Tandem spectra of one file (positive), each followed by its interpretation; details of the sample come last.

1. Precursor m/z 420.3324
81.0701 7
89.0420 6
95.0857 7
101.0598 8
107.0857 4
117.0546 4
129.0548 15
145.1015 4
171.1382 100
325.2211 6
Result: C22H46NO6+; most likely C22H42O6 as [M+NH4]+. No structure assigned. Retention 669 s.
Peak assignments: 81.0701 C6H9+; 95.0857 C7H11+; 101.0598 C5H9O2+; 107.0857 C8H11+; 117.0546 C5H9O3+; 129.0548 C6H9O3+; 145.1015 C11H13+; 171.1382 C10H19O2+

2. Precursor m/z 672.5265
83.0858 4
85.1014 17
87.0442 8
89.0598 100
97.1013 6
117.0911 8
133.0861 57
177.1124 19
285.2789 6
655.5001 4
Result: C34H74NO11+; most likely C34H70O11 as [M+NH4]+. No structure assigned. Retention 676 s.
Chance of each structure for C34H70O11 [M+NH4]+: CCCCCCCCCCCCCCOCCOCCOCCOCCOCCOCCOCCOCCOCCOCCO, p=50%; none of these, p=50%
Peak assignments: 85.1014 C6H13+; 87.0442 C4H7O2+; 89.0598 C4H9O2+; 97.1013 C7H13+; 117.0911 C6H13O2+; 133.0861 C6H13O3+; 177.1124 C8H17O4+; 285.2789 C18H37O2+; 655.5001 C34H71O11+ (loss of NH3)

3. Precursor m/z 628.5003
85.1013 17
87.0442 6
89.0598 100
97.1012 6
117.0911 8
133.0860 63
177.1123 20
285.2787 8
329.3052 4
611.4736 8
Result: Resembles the [M+NH4]+ spectrum of Polidocanol (CCCCCCCCCCCCOCCOCCOCCOCCOCCOCCOCCOCCOCCO, m/z 600.4681); the precursor differs by +C2H4. That gives C32H66O10 ([M+NH4]+). Most simply C2H4 more (chain two carbons longer, or two methyls), position undetermined. Retention 677 s.
Peak assignments: 85.1013 C6H13+; 87.0442 C4H7O2+; 89.0598 C4H9O2+; 97.1012 C7H13+; 117.0911 C6H13O2+; 133.0860 C6H13O3+; 177.1123 C8H17O4+; 285.2787 C18H37O2+; 329.3052 C20H41O3+; 611.4736 C32H67O10+ (loss of NH3)

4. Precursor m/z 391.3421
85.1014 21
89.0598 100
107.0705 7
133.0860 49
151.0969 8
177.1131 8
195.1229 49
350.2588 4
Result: Composition C22H47O5+; not identified further. Likely class: Organooxygen compounds. Retention 678 s.
Peak assignments: 85.1014 C6H13+; 107.0705 C4H11O3+; 151.0969 C6H15O4+; 195.1229 C8H19O5+

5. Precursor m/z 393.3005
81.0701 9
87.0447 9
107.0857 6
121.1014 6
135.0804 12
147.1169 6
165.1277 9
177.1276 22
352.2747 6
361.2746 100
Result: Composition C24H41O4+; not identified further. Retention 685 s.
Peak assignments: 81.0701 C6H9+; 87.0447 C4H7O2+; 107.0857 C8H11+; 121.1014 C9H13+; 135.0804 C9H11O+; 147.1169 C11H15+; 165.1277 C11H17O+; 177.1276 C12H17O+; 361.2746 C23H37O3+ (loss of CH4O)

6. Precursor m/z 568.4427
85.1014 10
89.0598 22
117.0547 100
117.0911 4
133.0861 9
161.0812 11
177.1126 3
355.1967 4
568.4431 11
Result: C29H62NO9+; most likely C29H58O9 as [M+NH4]+. No structure assigned. Likely class: Carboxylic acids and derivatives. Retention 689 s.
Chance of each structure for C29H58O9 [M+NH4]+: CCCCCCCCCCCCCCOCCOCCOCCOCCOCCOCCOCC(=O)OC (in silico), p=21%; none of these, p=79%
Peak assignments: 85.1014 C6H13+; 89.0598 C4H9O2+; 117.0547 C5H9O3+; 133.0861 C6H13O3+; 161.0812 C7H13O4+; 568.4431 precursor

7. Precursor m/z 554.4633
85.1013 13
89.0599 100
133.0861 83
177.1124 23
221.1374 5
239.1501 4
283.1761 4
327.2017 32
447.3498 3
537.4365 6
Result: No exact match. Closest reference: Polidocanol, CCCCCCCCCCCCOCCOCCOCCOCCOCCOCCOCCOCCOCCO ([M+NH4]+ 600.4681), shifted by -46.0055 (-CH2O2). That gives C29H60O8 ([M+NH4]+). The scaffold is a hypothesis. Retention 690 s.
Peak assignments: 85.1013 C6H13+; 239.1501 C10H23O6+; 283.1761 C12H27O7+; 327.2017 C14H31O8+; 537.4365 C29H61O8+ (loss of NH3)

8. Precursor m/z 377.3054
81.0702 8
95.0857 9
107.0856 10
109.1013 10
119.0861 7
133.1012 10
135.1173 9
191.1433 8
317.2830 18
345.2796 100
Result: Composition C24H41O3+; not identified further. Retention 691 s.
Peak assignments: 81.0702 C6H9+; 95.0857 C7H11+; 107.0856 C8H11+; 109.1013 C8H13+; 119.0861 C9H11+; 133.1012 C10H13+; 135.1173 C10H15+; 191.1433 C13H19O+; 345.2796 C23H37O2+ (loss of CH4O)

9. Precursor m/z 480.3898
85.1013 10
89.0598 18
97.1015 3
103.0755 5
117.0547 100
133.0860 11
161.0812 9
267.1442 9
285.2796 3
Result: C25H54NO7+; most likely C25H50O7 as [M+NH4]+. No structure assigned. Likely class: Carboxylic acids and derivatives. Retention 692 s.
Chance of each structure for C25H50O7 [M+NH4]+: CCCCCCCCCCCCCCOCCOCCOCCOCCOCC(=O)OC (in silico), p=22%; none of these, p=78%
Peak assignments: 85.1013 C6H13+; 103.0755 C5H11O2+; 117.0547 C5H9O3+; 161.0812 C7H13O4+; 267.1442 C11H23O7+

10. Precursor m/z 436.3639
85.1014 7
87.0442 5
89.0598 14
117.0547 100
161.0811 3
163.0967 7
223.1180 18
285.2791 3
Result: C23H50NO6+; most likely C23H46O6 as [M+NH4]+. No structure assigned. Retention 693 s.
Chance of each structure for C23H46O6 [M+NH4]+: CCCCCCCCCCCCCCOCCOCCOCCOCC(=O)OC (in silico), p=20%; none of these, p=80%
Peak assignments: 85.1014 C6H13+; 87.0442 C4H7O2+; 117.0547 C5H9O3+; 163.0967 C7H15O4+; 223.1180 C9H19O6+

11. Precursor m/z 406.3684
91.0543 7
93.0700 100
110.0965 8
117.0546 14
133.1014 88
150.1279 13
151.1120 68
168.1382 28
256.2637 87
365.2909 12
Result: Composition C26H48NO2+; not identified further. Retention 702 s.
Peak assignments: 91.0543 C7H7+; 93.0700 C7H9+; 110.0965 C7H12N+; 133.1014 C10H13+; 150.1279 C10H16N+; 151.1120 C10H15O+; 168.1382 C10H18NO+; 256.2637 C16H34NO+

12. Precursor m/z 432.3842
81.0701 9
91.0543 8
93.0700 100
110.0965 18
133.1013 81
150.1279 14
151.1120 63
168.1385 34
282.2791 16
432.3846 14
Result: C28H50NO2+; most likely C28H49NO2 as [M+H]+. No structure assigned. Retention 702 s.
Peak assignments: 81.0701 C6H9+; 91.0543 C7H7+; 93.0700 C7H9+; 110.0965 C7H12N+; 133.1013 C10H13+; 150.1279 C10H16N+; 151.1120 C10H15O+; 168.1385 C10H18NO+; 282.2791 C18H36NO+; 432.3846 precursor

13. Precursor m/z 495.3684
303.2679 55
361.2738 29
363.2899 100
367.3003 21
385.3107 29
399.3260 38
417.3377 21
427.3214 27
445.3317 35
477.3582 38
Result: Composition C29H51O6+; not identified further. Retention 712 s.
Peak assignments: 303.2679 C21H35O+; 361.2738 C23H37O3+; 363.2899 C23H39O3+; 367.3003 C26H39O+; 385.3107 C26H41O2+; 399.3260 C27H43O2+ (loss of C2H8O4); 417.3377 C27H45O3+ (loss of C2H6O3); 427.3214 C28H43O3+ (loss of CH8O3); 445.3317 C28H45O4+ (loss of CH6O2); 477.3582 C29H49O5+ (loss of H2O)

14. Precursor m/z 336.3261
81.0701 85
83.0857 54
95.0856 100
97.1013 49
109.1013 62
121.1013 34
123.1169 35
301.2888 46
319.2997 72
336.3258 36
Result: Composition C22H42NO+; not identified further. Retention 713 s.
Peak assignments: 81.0701 C6H9+; 83.0857 C6H11+; 95.0856 C7H11+; 97.1013 C7H13+; 109.1013 C8H13+; 121.1013 C9H13+; 123.1169 C9H15+; 301.2888 C22H37+ (loss of H2O + NH3); 319.2997 C22H39O+ (loss of NH3); 336.3258 precursor

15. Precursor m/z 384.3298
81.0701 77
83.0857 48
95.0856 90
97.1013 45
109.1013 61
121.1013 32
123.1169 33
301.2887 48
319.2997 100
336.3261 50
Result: C23H46NOS+; most likely C23H45NOS as [M+H]+. No structure assigned. Retention 714 s.
Peak assignments: 81.0701 C6H9+; 83.0857 C6H11+; 95.0856 C7H11+; 97.1013 C7H13+; 109.1013 C8H13+; 121.1013 C9H13+; 123.1169 C9H15+; 301.2887 C22H37+ (loss of CH9NOS); 319.2997 C22H39O+ (loss of CH7NS); 336.3261 C22H42NO+ (loss of CH4S)

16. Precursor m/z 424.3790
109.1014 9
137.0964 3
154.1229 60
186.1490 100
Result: C26H50NO3+; most likely C26H49NO3 as [M+H]+. No structure assigned. Retention 718 s.
Peak assignments: 109.1014 C8H13+; 154.1229 C9H16NO+; 186.1490 C10H20NO2+

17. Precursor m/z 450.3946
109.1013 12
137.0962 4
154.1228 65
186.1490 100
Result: Composition C28H52NO3+; not identified further. Likely class: Fatty Acyls. Retention 720 s.
Peak assignments: 109.1013 C8H13+; 154.1228 C9H16NO+; 186.1490 C10H20NO2+

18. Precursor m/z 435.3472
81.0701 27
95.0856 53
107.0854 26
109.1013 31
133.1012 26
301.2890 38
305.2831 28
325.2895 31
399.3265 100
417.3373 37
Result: Composition C27H47O4+; not identified further. Retention 723 s.
Peak assignments: 81.0701 C6H9+; 95.0856 C7H11+; 107.0854 C8H11+; 109.1013 C8H13+; 133.1012 C10H13+; 301.2890 C22H37+; 325.2895 C24H37+; 399.3265 C27H43O2+ (loss of 2 H2O); 417.3373 C27H45O3+ (loss of H2O)

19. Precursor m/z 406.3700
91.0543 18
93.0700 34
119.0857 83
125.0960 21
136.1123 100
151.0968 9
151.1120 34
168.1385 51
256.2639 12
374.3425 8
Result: Composition C26H48NO2+; not identified further. Retention 727 s.
Peak assignments: 91.0543 C7H7+; 93.0700 C7H9+; 119.0857 C9H11+; 125.0960 C8H13O+; 136.1123 C9H14N+; 151.1120 C10H15O+; 168.1385 C10H18NO+; 256.2639 C16H34NO+; 374.3425 C25H44NO+ (loss of CH4O)

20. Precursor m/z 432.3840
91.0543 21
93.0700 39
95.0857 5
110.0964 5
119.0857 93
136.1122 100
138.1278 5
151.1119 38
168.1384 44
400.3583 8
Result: C28H50NO2+; most likely C28H49NO2 as [M+H]+. No structure assigned. Retention 728 s.
Peak assignments: 91.0543 C7H7+; 93.0700 C7H9+; 95.0857 C7H11+; 110.0964 C7H12N+; 119.0857 C9H11+; 136.1122 C9H14N+; 138.1278 C9H16N+; 151.1119 C10H15O+; 168.1384 C10H18NO+; 400.3583 C27H46NO+ (loss of CH4O)

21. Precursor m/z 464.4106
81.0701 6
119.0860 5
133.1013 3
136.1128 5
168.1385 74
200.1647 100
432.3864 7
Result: Composition C29H54NO3+; not identified further. Retention 734 s.
Peak assignments: 81.0701 C6H9+; 119.0860 C9H11+; 136.1128 C9H14N+; 168.1385 C10H18NO+; 200.1647 C11H22NO2+

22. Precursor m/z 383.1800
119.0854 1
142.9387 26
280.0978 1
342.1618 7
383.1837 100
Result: Not annotated. Retention 739 s.

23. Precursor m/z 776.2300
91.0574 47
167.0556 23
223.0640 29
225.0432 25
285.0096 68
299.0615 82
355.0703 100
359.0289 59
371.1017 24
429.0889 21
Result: No annotation. Retention 759 s.

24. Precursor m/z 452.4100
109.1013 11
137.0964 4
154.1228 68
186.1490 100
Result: Composition C28H54NO3+; not identified further. Retention 761 s.
Peak assignments: 109.1013 C8H13+; 154.1228 C9H16NO+; 186.1490 C10H20NO2+

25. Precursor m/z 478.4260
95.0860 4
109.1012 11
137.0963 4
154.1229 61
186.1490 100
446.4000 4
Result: C30H56NO3+; most likely C30H55NO3 as [M+H]+. No structure assigned. Retention 762 s.
Chance of each structure for C30H55NO3 [M+H]+: CCCCCCCCC=CCCCCCCCCCC(=O)NCC1(CC(=O)OC)CCCCC1 (in silico), p=14%; none of these, p=86%
Peak assignments: 109.1012 C8H13+; 137.0963 C9H13O+; 154.1229 C9H16NO+; 186.1490 C10H20NO2+; 446.4000 C29H52NO2+ (loss of CH4O)

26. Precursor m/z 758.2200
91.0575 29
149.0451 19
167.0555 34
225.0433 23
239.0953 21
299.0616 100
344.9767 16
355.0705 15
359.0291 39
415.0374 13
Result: Unknown. Retention 770 s.

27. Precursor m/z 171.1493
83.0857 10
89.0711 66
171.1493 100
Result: C9H19N2O+; most likely C9H18N2O as [M+H]+. No structure assigned. Retention 773 s.
Chance of each structure for C9H18N2O [M+H]+: 2-amino-N-cyclohexylpropanamide, CC(N)C(=O)NC1CCCCC1, p=8%; 2-(methylamino)-N-(1-methylcyclopentyl)acetamide, CNCC(=O)NC1(C)CCCC1, p=4%; 1-Cyclohexyl-3-ethylurea, CCNC(=O)NC1CCCCC1, p=4%; none of these, p=84%
Peak assignments: 83.0857 C6H11+ (loss of C3H8N2O); 89.0711 C3H9N2O+ (loss of C6H10); 171.1493 precursor

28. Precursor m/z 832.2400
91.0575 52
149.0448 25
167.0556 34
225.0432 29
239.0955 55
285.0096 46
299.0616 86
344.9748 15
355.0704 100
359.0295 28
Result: Unknown. Retention 780 s.

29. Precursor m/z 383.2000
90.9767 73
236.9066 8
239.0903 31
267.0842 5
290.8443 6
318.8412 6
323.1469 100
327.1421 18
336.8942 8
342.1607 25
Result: Unknown. Retention 786 s.

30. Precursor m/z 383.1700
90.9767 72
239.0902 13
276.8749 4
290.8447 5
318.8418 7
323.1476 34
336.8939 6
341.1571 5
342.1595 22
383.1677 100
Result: Unknown. Retention 787 s.

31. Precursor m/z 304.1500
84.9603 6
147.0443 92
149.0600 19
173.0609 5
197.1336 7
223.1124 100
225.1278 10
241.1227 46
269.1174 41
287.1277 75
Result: Unassigned. Retention 795 s.

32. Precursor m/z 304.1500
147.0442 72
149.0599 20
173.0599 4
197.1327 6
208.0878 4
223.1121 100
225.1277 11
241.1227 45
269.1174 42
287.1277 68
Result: No annotation. Retention 803 s.

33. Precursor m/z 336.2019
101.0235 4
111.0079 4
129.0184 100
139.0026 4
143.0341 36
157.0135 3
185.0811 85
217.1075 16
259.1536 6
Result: C15H30NO7+; most likely C15H26O7 as [M+NH4]+. No structure assigned. Likely class: Carboxylic acids and derivatives. Retention 804 s.
Chance of each structure for C15H26O7 [M+NH4]+: CCCCOC(=O)CC(O)(CC(=O)OCCCC)C(=O)OC (in silico), p=8%; CCCCOC(=O)CC(O)(CC(=O)OC)C(=O)OCCCC (in silico), p=4%; none of these, p=88%
Peak assignments: 101.0235 C4H5O3+; 129.0184 C5H5O4+; 143.0341 C6H7O4+; 217.1075 C10H17O5+; 259.1536 C13H23O5+ (loss of C2H7NO2)

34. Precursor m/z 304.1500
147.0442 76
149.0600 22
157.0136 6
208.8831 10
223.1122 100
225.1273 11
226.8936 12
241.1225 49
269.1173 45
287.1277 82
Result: No confident match or formula. Retention 810 s.

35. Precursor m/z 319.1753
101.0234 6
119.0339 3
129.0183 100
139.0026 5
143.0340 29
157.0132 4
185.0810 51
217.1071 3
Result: C15H27O7+; most likely C15H26O7 as [M+H]+. No structure assigned. Retention 811 s.
Chance of each structure for C15H26O7 [M+H]+: CCCCOC(=O)CC(O)(CC(=O)OCCCC)C(=O)OC (in silico), p=12%; CCCCOC(=O)CC(O)(CC(=O)OC)C(=O)OCCCC (in silico), p=7%; CCCCOC(CC(=O)OC)(CC(=O)OCCC)C(=O)OC, p=3%; none of these, p=78%
Peak assignments: 101.0234 C4H5O3+; 129.0183 C5H5O4+; 143.0340 C6H7O4+; 157.0132 C6H5O5+; 185.0810 C9H13O4+

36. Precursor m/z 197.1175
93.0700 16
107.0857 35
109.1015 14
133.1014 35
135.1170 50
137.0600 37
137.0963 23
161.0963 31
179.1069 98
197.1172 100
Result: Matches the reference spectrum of Loliolide. Formula C11H16O3, ion [M+H]+, structure CC1(C)CC(O)CC2(C)OC(=O)C=C12. Belongs to Organoheterocyclic compounds > Benzofurans. Retention 813 s.
Peak assignments: 93.0700 C7H9+; 107.0857 C8H11+ (loss of C3H6O3); 109.1015 C8H13+ (loss of C3H4O3); 133.1014 C10H13+ (loss of CH2O2 + H2O); 135.1170 C10H15+ (loss of CH2O3); 137.0600 C8H9O2+ (loss of C3H8O); 137.0963 C9H13O+ (loss of C2H4O2); 161.0963 C11H13O+ (loss of 2 H2O); 179.1069 C11H15O2+ (loss of H2O); 197.1172 precursor

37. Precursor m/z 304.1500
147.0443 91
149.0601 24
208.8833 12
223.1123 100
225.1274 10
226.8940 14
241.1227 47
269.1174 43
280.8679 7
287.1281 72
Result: No confident match or formula. Retention 816 s.

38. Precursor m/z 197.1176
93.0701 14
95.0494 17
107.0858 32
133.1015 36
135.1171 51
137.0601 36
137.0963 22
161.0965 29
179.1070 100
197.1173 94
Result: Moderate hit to Loliolide, C1C(O)CC2(C)OC(=O)C=C2C1(C)C; C11H16O3 as [M+H]+. The formula is firmer than the structure. Retention 836 s.
Peak assignments: 93.0701 C7H9+; 95.0494 C6H7O+; 107.0858 C8H11+ (loss of C3H6O3); 133.1015 C10H13+ (loss of CH2O2 + H2O); 135.1171 C10H15+ (loss of CH2O3); 137.0601 C8H9O2+ (loss of C3H8O); 137.0963 C9H13O+ (loss of C2H4O2); 161.0965 C11H13O+ (loss of 2 H2O); 179.1070 C11H15O2+ (loss of H2O); 197.1173 precursor

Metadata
Source given for the study: environmental samples
Acquired on: Q Exactive
Extract: solid-phase extraction (PPL)
Setting: coral reef, Moorea
Material: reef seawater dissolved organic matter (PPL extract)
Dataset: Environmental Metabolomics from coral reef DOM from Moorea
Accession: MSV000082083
